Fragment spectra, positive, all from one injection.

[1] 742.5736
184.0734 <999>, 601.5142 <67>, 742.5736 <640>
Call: Lipid: PC O-34:3 (C42H80NO7P, [M+H]+). RT = 1.1 min

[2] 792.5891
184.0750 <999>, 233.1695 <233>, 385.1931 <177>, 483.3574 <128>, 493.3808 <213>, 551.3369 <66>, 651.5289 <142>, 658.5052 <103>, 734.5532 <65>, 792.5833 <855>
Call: Level 3: PC O-38:6 | C46H82NO7P | [M+H]+. RT = 1.2 min

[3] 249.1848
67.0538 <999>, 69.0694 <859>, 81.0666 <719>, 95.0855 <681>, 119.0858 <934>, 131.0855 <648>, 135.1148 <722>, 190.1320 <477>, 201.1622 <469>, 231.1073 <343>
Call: Fragment formulas: 119.0858 C9H11+, 69.0694 C5H9+, 67.0538 C5H7+. Composition C16H25O2+; not identified further. (p = 0.98). RT = 1.4 min

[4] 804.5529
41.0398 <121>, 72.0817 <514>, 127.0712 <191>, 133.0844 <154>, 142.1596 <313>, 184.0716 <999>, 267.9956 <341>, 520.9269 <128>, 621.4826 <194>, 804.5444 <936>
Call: Fragments are those of a phosphatidylcholine. Mass fits PC 38:7, C46H78NO8P, as [M+H]+. RT = 1.8 min

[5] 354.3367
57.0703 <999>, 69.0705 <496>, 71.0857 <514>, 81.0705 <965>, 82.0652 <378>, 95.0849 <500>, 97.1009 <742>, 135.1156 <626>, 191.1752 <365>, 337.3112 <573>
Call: Peaks explained: 135.1156 C10H15+, 97.1009 C7H13+, 81.0705 C6H9+, 57.0703 C4H9+. Best ion formula, uncertain: C22H44NO2+. (p = 0.85). RT = 1.9 min

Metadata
Organism: Homo sapiens
Mass spectrometer: 6545 Q-TOF LC/MS
Sample: dose: 2 uL injection
Study: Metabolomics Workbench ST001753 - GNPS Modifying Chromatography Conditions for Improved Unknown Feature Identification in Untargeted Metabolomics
